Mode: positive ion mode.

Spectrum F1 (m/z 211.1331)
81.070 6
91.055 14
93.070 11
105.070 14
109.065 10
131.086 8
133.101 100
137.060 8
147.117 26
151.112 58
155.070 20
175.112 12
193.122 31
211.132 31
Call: [M+H]+ of Jasmonic acid (C12H18O3); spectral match. CCC=CCC1C(=O)CCC1CC(=O)O. (Fatty Acyls). Retention time: 208 s.
Assigned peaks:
81.070 C6H9+
91.055 C7H7+
93.070 C7H9+
105.070 C8H9+
109.065 C7H9O+
131.086 C10H11+
133.101 C10H13+
137.060 C8H9O2+
147.117 C11H15+
151.112 C10H15O+ from *C1CCC(=O)C1CC=CCC
155.070 C8H11O3+ from *CC1C(=O)CCC1CC(=O)O
175.112 C12H15O+
193.122 C12H17O2+
211.132 C12H19O3+ (precursor)

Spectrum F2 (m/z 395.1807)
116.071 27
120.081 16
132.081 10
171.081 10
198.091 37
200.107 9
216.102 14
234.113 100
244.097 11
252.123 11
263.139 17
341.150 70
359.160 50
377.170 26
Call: C19H27N2O7+; most likely C19H26N2O7 as [M+H]+. No structure assigned. Likely class: Carboxylic acids and derivatives. Retention time: 197 s.
Assigned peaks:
116.071 C5H10NO2+
120.081 C8H10N+
132.081 C9H10N+
171.081 C12H11O+
198.091 C13H12NO+
200.107 C13H14NO+
216.102 C13H14NO2+
234.113 C13H16NO3+
244.097 C14H14NO3+
252.123 C13H18NO4+
263.139 C14H19N2O3+
341.150 C19H21N2O4+
359.160 C19H23N2O5+
377.170 C19H25N2O6+

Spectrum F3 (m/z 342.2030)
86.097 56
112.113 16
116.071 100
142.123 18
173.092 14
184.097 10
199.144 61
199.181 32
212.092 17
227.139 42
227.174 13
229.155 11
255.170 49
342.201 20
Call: C16H28N3O5+; most likely C16H27N3O5 as [M+H]+. No structure assigned. Retention time: 212 s.
Assigned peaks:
86.097 C5H12N+
112.113 C7H14N+
116.071 C5H10NO2+
142.123 C8H16NO+
173.092 C7H13N2O3+
184.097 C9H14NO3+
199.144 C10H19N2O2+
199.181 C11H23N2O+
212.092 C10H14NO4+
227.139 C11H19N2O3+
229.155 C11H21N2O3+
255.170 C13H23N2O3+
342.201 C16H28N3O5+ (precursor)

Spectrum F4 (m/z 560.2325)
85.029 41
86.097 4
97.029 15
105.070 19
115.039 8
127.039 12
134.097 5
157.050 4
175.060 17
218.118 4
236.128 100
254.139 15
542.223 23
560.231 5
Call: The ion is best explained as C25H38NO13+. Retention time: 196 s.
Assigned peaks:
85.029 C4H5O2+
86.097 C5H12N+
97.029 C5H5O2+
105.070 C8H9+
115.039 C5H7O3+
127.039 C6H7O3+
134.097 C9H12N+
175.060 C7H11O5+
236.128 C13H18NO3+
254.139 C13H20NO4+
542.223 C25H36NO12+
560.231 C25H38NO13+ (precursor)

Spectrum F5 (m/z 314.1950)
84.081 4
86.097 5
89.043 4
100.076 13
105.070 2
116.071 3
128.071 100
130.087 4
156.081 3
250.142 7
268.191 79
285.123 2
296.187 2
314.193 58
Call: Not annotated. Retention time: 225 s.

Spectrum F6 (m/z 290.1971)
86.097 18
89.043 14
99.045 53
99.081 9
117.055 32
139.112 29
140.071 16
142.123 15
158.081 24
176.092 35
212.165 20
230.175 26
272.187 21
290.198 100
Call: Ion formula C14H28NO5+; adduct and structure open. Retention time: 219 s.
Assigned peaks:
86.097 C5H12N+
99.045 C5H7O2+
99.081 C6H11O+
117.055 C5H9O3+
139.112 C9H15O+
140.071 C7H10NO2+
142.123 C8H16NO+
158.081 C7H12NO3+
176.092 C7H14NO4+
212.165 C12H22NO2+
230.175 C12H24NO3+
272.187 C14H26NO4+
290.198 C14H28NO5+ (precursor)

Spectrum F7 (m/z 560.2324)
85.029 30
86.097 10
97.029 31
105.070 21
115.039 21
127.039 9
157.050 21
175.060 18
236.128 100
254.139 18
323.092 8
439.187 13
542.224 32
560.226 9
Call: The ion is best explained as C25H38NO13+. Retention time: 190 s.
Assigned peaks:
85.029 C4H5O2+
86.097 C5H12N+
97.029 C5H5O2+
105.070 C8H9+
115.039 C5H7O3+
127.039 C6H7O3+
157.050 C7H9O4+
175.060 C7H11O5+
236.128 C13H18NO3+
254.139 C13H20NO4+
439.187 C21H29NO9+•
542.224 C25H36NO12+

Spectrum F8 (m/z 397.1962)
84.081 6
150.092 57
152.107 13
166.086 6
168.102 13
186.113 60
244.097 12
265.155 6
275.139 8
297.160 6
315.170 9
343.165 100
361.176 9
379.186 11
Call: C19H29N2O7+; most likely C19H28N2O7 as [M+H]+. No structure assigned. Likely class: Carboxylic acids and derivatives. Retention time: 238 s.
Assigned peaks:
84.081 C5H10N+
150.092 C9H12NO+
152.107 C9H14NO+
166.086 C9H12NO2+
168.102 C9H14NO2+
186.113 C9H16NO3+
265.155 C14H21N2O3+
275.139 C15H19N2O3+
297.160 C18H21N2O2+
315.170 C18H23N2O3+
343.165 C19H23N2O4+
361.176 C19H25N2O5+
379.186 C19H27N2O6+

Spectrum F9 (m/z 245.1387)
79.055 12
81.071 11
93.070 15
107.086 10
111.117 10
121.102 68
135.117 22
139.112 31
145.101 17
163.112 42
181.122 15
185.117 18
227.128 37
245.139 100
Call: Level 4: C12H20O5 | [M+H]+. Retention time: 244 s.
Assigned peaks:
79.055 C6H7+
81.071 C6H9+
93.070 C7H9+
107.086 C8H11+
111.117 C8H15+
121.102 C9H13+
135.117 C10H15+
139.112 C9H15O+
145.101 C11H13+
163.112 C11H15O+
181.122 C11H17O2+
185.117 C10H17O3+
227.128 C12H19O4+
245.139 C12H21O5+ (precursor)

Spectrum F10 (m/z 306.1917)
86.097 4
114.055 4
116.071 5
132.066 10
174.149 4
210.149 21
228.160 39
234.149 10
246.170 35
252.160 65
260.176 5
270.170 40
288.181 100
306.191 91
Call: Best ion formula, uncertain: C14H28NO6+. Retention time: 193 s.
Assigned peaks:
116.071 C5H10NO2+
132.066 C5H10NO3+
174.149 C9H20NO2+
210.149 C12H20NO2+
228.160 C12H22NO3+
234.149 C14H20NO2+
246.170 C12H24NO4+
252.160 C14H22NO3+
270.170 C14H24NO4+
288.181 C14H26NO5+
306.191 C14H28NO6+ (precursor)

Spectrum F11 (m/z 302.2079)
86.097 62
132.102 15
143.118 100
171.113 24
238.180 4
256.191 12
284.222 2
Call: C14H28N3O4+; most likely C14H27N3O4 as [M+H]+. No structure assigned. Retention time: 229 s.
Structure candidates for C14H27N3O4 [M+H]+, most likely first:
Gly-Ile-Ile, CCC(C)C(NC(=O)C(NC(=O)CN)C(C)CC)C(=O)O (0.17)
Gly-Leu-Ile, CCC(C)C(NC(=O)C(CC(C)C)NC(=O)CN)C(=O)O (0.05)
Gly-Ile-Leu, CCC(C)C(NC(=O)CN)C(=O)NC(CC(C)C)C(=O)O (0.04)
none of these (0.74)
Assigned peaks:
86.097 C5H12N+
132.102 C6H14NO2+
143.118 C7H15N2O+
171.113 C8H15N2O2+

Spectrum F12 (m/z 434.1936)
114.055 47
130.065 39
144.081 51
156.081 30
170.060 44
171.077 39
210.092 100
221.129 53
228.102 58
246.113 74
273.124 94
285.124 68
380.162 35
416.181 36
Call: C21H28N3O7+; most likely C21H27N3O7 as [M+H]+. No structure assigned. Retention time: 216 s.
Assigned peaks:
114.055 C5H8NO2+
130.065 C9H8N+
144.081 C10H10N+
156.081 C11H10N+
170.060 C11H8NO+
171.077 C7H11N2O3+
210.092 C14H12NO+
221.129 C12H17N2O2+
228.102 C14H14NO2+
246.113 C14H16NO3+
273.124 C15H17N2O3+
285.124 C16H17N2O3+
380.162 C21H22N3O4+
416.181 C21H26N3O6+

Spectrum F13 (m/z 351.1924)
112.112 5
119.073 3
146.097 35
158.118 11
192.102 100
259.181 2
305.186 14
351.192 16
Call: C18H27N2O5+; most likely C18H26N2O5 as [M+H]+. No structure assigned. Likely class: Carboxylic acids and derivatives. Retention time: 222 s.
Structure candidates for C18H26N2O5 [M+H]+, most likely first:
CC(C)CC(NC(=O)C(C)NC(Cc1ccccc1)C(=O)O)C(=O)O (in silico) (0.07)
CCC(C)C(NC(=O)C(C)NC(Cc1ccccc1)C(=O)O)C(=O)O (in silico) (0.06)
none of these (0.87)
Assigned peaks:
112.112 C7H14N+
146.097 C10H12N+
158.118 C8H16NO2+
192.102 C11H14NO2+
305.186 C17H25N2O3+
351.192 C18H27N2O5+ (precursor)

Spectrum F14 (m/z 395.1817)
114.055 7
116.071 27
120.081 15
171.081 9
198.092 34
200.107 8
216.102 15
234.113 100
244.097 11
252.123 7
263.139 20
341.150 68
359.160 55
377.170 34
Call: C19H27N2O7+; most likely C19H26N2O7 as [M+H]+. No structure assigned. Likely class: Carboxylic acids and derivatives. Retention time: 191 s.
Assigned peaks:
114.055 C5H8NO2+
116.071 C5H10NO2+
120.081 C8H10N+
171.081 C12H11O+
198.092 C13H12NO+
200.107 C13H14NO+
216.102 C13H14NO2+
234.113 C13H16NO3+
244.097 C14H14NO3+
252.123 C13H18NO4+
263.139 C14H19N2O3+
341.150 C19H21N2O4+
359.160 C19H23N2O5+
377.170 C19H25N2O6+

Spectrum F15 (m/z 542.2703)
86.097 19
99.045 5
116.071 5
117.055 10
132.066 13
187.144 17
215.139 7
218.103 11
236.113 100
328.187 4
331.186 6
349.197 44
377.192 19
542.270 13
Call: C25H40N3O10+; most likely C25H39N3O10 as [M+H]+. No structure assigned. Likely class: Carboxylic acids and derivatives. Retention time: 235 s.
Structure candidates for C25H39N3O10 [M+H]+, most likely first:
CCC(C)C(NC(=O)C(NCC(=O)C(O)C(O)C(O)CO)C(C)O)C(=O)NC(Cc1ccccc1)C(=O)O (in silico) (0.08)
CC(C)CC(NC(=O)C(NCC(=O)C(O)C(O)C(O)CO)C(C)O)C(=O)NC(Cc1ccccc1)C(=O)O (in silico) (0.07)
none of these (0.85)
Assigned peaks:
86.097 C5H12N+
99.045 C5H7O2+
116.071 C5H10NO2+
117.055 C5H9O3+
132.066 C5H10NO3+
187.144 C9H19N2O2+
215.139 C10H19N2O3+
218.103 C9H16NO5+
236.113 C9H18NO6+
328.187 C15H26N3O5+
331.186 C15H27N2O6+
349.197 C15H29N2O7+
377.192 C16H29N2O8+
542.270 C25H40N3O10+ (precursor)

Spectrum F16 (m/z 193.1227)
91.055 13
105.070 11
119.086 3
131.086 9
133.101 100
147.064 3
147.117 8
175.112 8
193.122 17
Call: Ion formula C12H17O2+; adduct and structure open. Retention time: 208 s.
Assigned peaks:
91.055 C7H7+
105.070 C8H9+
131.086 C10H11+
133.101 C10H13+
147.117 C11H15+
175.112 C12H15O+
193.122 C12H17O2+ (precursor)

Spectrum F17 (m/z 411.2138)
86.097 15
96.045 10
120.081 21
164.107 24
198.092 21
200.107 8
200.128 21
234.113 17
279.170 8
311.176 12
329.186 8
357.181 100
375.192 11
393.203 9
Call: C20H31N2O7+; most likely C20H30N2O7 as [M+H]+. No structure assigned. Likely class: Carboxylic acids and derivatives. Retention time: 208 s.
Assigned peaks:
86.097 C5H12N+
96.045 C5H6NO+
120.081 C8H10N+
164.107 C10H14NO+
198.092 C13H12NO+
200.107 C13H14NO+
200.128 C10H18NO3+
234.113 C13H16NO3+
279.170 C15H23N2O3+
311.176 C19H23N2O2+
329.186 C19H25N2O3+
357.181 C20H25N2O4+
375.192 C20H27N2O5+
393.203 C20H29N2O6+

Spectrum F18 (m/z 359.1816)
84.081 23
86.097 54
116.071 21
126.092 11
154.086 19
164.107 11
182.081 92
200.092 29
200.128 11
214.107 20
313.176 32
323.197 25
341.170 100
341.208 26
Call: Best ion formula, uncertain: C16H27N2O7+. Retention time: 203 s.
Assigned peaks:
84.081 C5H10N+
86.097 C5H12N+
116.071 C5H10NO2+
126.092 C7H12NO+
154.086 C8H12NO2+
164.107 C10H14NO+
182.081 C9H12NO3+
200.092 C9H14NO4+
200.128 C10H18NO3+
214.107 C10H16NO4+
313.176 C15H25N2O5+
341.170 C16H25N2O6+

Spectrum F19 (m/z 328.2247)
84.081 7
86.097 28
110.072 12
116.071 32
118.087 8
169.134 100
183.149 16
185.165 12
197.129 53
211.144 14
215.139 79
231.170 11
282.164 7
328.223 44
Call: C16H30N3O4+; most likely C16H29N3O4 as [M+H]+. No structure assigned. Retention time: 194 s.
Assigned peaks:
84.081 C5H10N+
86.097 C5H12N+
110.072 C5H8N3+
116.071 C5H10NO2+
118.087 C5H12NO2+
169.134 C9H17N2O+
183.149 C10H19N2O+
185.165 C10H21N2O+
197.129 C10H17N2O2+
211.144 C11H19N2O2+
215.139 C10H19N2O3+
231.170 C11H23N2O3+
328.223 C16H30N3O4+ (precursor)

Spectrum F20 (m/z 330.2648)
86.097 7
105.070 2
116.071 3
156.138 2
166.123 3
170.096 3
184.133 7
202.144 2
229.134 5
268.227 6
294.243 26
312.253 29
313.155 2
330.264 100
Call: C18H36NO4+; most likely C18H35NO4 as [M+H]+. No structure assigned. Retention time: 245 s.
Assigned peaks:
86.097 C5H12N+
105.070 C8H9+
116.071 C5H10NO2+
156.138 C9H18NO+
166.123 C10H16NO+
184.133 C10H18NO2+
202.144 C10H20NO3+
268.227 C16H30NO2+
294.243 C18H32NO2+
312.253 C18H34NO3+
330.264 C18H36NO4+ (precursor)

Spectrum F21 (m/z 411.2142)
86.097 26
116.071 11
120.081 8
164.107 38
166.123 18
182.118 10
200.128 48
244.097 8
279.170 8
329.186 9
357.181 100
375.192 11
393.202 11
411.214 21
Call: C20H31N2O7+; most likely C20H30N2O7 as [M+H]+. No structure assigned. Likely class: Carboxylic acids and derivatives. Retention time: 228 s.
Assigned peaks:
86.097 C5H12N+
116.071 C5H10NO2+
120.081 C8H10N+
164.107 C10H14NO+
166.123 C10H16NO+
182.118 C10H16NO2+
200.128 C10H18NO3+
279.170 C15H23N2O3+
329.186 C19H25N2O3+
357.181 C20H25N2O4+
375.192 C20H27N2O5+
393.202 C20H29N2O6+
411.214 C20H31N2O7+ (precursor)

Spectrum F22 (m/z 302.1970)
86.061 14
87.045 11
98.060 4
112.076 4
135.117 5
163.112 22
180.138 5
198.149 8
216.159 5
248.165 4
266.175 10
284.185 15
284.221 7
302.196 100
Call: Ion formula C15H28NO5+; adduct and structure open. Likely class: Carboxylic acids and derivatives. Retention time: 203 s.
Assigned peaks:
86.061 C4H8NO+
87.045 C4H7O2+
98.060 C5H8NO+
112.076 C6H10NO+
135.117 C10H15+
163.112 C11H15O+
180.138 C11H18NO+
198.149 C11H20NO2+
216.159 C11H22NO3+
248.165 C15H22NO2+
266.175 C15H24NO3+
284.185 C15H26NO4+
302.196 C15H28NO5+ (precursor)

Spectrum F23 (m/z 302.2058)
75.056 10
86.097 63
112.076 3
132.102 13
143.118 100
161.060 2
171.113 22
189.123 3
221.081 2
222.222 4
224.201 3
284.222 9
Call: C14H28N3O4+; most likely C14H27N3O4 as [M+H]+. No structure assigned. Retention time: 219 s.
Structure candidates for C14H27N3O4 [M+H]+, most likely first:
Gly-Ile-Ile, CCC(C)C(NC(=O)C(NC(=O)CN)C(C)CC)C(=O)O (0.17)
Gly-Leu-Ile, CCC(C)C(NC(=O)C(CC(C)C)NC(=O)CN)C(=O)O (0.05)
Gly-Ile-Leu, CCC(C)C(NC(=O)CN)C(=O)NC(CC(C)C)C(=O)O (0.04)
none of these (0.74)
Assigned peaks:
75.056 C2H7N2O+
86.097 C5H12N+
132.102 C6H14NO2+
143.118 C7H15N2O+
171.113 C8H15N2O2+

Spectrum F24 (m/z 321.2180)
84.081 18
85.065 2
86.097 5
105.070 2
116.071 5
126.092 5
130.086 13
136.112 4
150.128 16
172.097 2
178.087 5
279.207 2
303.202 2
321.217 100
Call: C18H29N2O3+; most likely C18H28N2O3 as [M+H]+. No structure assigned. Likely class: Carboxylic acids and derivatives. Retention time: 217 s.
Assigned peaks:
84.081 C5H10N+
85.065 C5H9O+
86.097 C5H12N+
105.070 C8H9+
116.071 C5H10NO2+
126.092 C7H12NO+
130.086 C6H12NO2+
136.112 C9H14N+
150.128 C10H16N+
172.097 C8H14NO3+
178.087 C10H12NO2+
279.207 C16H27N2O2+
321.217 C18H29N2O3+ (precursor)

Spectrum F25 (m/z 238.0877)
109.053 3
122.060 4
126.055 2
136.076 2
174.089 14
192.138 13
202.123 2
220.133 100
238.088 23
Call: Not annotated. Retention time: 221 s.

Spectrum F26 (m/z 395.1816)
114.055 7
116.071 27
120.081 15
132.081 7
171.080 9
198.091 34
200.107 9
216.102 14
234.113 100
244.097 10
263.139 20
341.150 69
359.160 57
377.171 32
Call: C19H27N2O7+; most likely C19H26N2O7 as [M+H]+. No structure assigned. Likely class: Carboxylic acids and derivatives. Retention time: 203 s.
Assigned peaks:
114.055 C5H8NO2+
116.071 C5H10NO2+
120.081 C8H10N+
132.081 C9H10N+
171.080 C12H11O+
198.091 C13H12NO+
200.107 C13H14NO+
216.102 C13H14NO2+
234.113 C13H16NO3+
244.097 C14H14NO3+
263.139 C14H19N2O3+
341.150 C19H21N2O4+
359.160 C19H23N2O5+
377.171 C19H25N2O6+

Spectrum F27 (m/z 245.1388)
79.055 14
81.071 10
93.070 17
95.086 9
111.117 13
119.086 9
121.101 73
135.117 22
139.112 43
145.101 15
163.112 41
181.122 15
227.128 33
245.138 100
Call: C12H21O5+; most likely C12H20O5 as [M+H]+. No structure assigned. Retention time: 238 s.
Assigned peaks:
79.055 C6H7+
81.071 C6H9+
93.070 C7H9+
95.086 C7H11+
111.117 C8H15+
119.086 C9H11+
121.101 C9H13+
135.117 C10H15+
139.112 C9H15O+
145.101 C11H13+
163.112 C11H15O+
181.122 C11H17O2+
227.128 C12H19O4+
245.138 C12H21O5+ (precursor)

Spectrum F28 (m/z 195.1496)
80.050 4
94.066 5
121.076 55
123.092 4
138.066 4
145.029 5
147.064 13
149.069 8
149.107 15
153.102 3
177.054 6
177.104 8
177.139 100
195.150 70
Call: Ion formula C11H19N2O+; adduct and structure open. Likely class: Pyridines and derivatives. Retention time: 204 s.
Assigned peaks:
80.050 C5H6N+
94.066 C6H8N+
121.076 C7H9N2+
149.107 C9H13N2+
177.139 C11H17N2+
195.150 C11H19N2O+ (precursor)

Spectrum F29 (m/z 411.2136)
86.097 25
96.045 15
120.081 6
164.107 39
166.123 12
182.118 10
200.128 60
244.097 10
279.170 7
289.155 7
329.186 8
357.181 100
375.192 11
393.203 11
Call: C20H31N2O7+; most likely C20H30N2O7 as [M+H]+. No structure assigned. Likely class: Carboxylic acids and derivatives. Retention time: 214 s.
Assigned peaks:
86.097 C5H12N+
96.045 C5H6NO+
120.081 C8H10N+
164.107 C10H14NO+
166.123 C10H16NO+
182.118 C10H16NO2+
200.128 C10H18NO3+
279.170 C15H23N2O3+
289.155 C16H21N2O3+
329.186 C19H25N2O3+
357.181 C20H25N2O4+
375.192 C20H27N2O5+
393.203 C20H29N2O6+

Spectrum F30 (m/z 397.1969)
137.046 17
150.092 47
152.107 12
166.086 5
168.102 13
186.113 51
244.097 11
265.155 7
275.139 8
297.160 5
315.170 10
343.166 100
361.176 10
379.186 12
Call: C19H29N2O7+; most likely C19H28N2O7 as [M+H]+. No structure assigned. Likely class: Carboxylic acids and derivatives. Retention time: 244 s.
Assigned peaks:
150.092 C9H12NO+
152.107 C9H14NO+
166.086 C9H12NO2+
168.102 C9H14NO2+
186.113 C9H16NO3+
265.155 C14H21N2O3+
275.139 C15H19N2O3+
297.160 C18H21N2O2+
315.170 C18H23N2O3+
343.166 C19H23N2O4+
361.176 C19H25N2O5+
379.186 C19H27N2O6+

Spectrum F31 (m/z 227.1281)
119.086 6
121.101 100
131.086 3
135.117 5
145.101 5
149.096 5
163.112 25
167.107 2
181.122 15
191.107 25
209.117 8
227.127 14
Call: Ion formula C12H19O4+; adduct and structure open. Retention time: 223 s.
Assigned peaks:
119.086 C9H11+
121.101 C9H13+
135.117 C10H15+
145.101 C11H13+
149.096 C10H13O+
163.112 C11H15O+
181.122 C11H17O2+
191.107 C12H15O2+
209.117 C12H17O3+
227.127 C12H19O4+ (precursor)

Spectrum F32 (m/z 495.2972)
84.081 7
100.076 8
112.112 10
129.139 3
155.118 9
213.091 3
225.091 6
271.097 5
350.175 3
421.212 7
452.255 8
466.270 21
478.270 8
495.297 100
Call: C28H39N4O4+; most likely C28H38N4O4 as [M+H]+. No structure assigned. Likely class: Macrolactams. Retention time: 203 s.
Structure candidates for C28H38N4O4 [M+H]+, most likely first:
O=C1CC2NCCCNCCCCN(CCCN1)C(=O)CCc1ccc(O)c(c1)Oc1ccc2cc1 (in silico) (0.18)
none of these (0.82)
Assigned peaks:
84.081 C5H10N+
100.076 C5H10NO+
112.112 C7H14N+
129.139 C7H17N2+
155.118 C8H15N2O+
213.091 C14H13O2+
225.091 C15H13O2+
271.097 C16H15O4+
350.175 C22H24NO3+
421.212 C25H29N2O4+
452.255 C26H34N3O4+
466.270 C27H36N3O4+
478.270 C28H36N3O4+
495.297 C28H39N4O4+ (precursor)

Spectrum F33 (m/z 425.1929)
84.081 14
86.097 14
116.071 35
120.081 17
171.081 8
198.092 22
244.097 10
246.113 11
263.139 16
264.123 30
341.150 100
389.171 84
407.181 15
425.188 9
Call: C20H29N2O8+; most likely C20H28N2O8 as [M+H]+. No structure assigned. Likely class: Carboxylic acids and derivatives. Retention time: 201 s.
Structure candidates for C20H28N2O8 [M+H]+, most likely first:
O=C(CNC(Cc1ccccc1)C(=O)N1CCCC1C(=O)O)C(O)C(O)C(O)CO (in silico) (0.13)
O=C(O)C1CCCN1C(=O)C(Cc1ccccc1)NCC1(O)OC(CO)C(O)C1O (in silico) (0.04)
none of these (0.83)
Assigned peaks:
84.081 C5H10N+
86.097 C5H12N+
116.071 C5H10NO2+
120.081 C8H10N+
171.081 C12H11O+
198.092 C13H12NO+
244.097 C14H14NO3+
246.113 C14H16NO3+
263.139 C14H19N2O3+
264.123 C14H18NO4+
341.150 C19H21N2O4+
389.171 C20H25N2O6+
407.181 C20H27N2O7+

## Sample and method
Sample origin: Mus musculus
Acquired on: Q Exactive
Preparation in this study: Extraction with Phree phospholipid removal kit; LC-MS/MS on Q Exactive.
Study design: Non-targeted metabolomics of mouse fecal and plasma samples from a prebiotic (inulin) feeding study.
Extract: Phree phospholipid removal kit
Material: feces
Treatment: inulin prebiotic
Dataset: Plasma and Fecal Samples
Tags: metabolomics, plasma
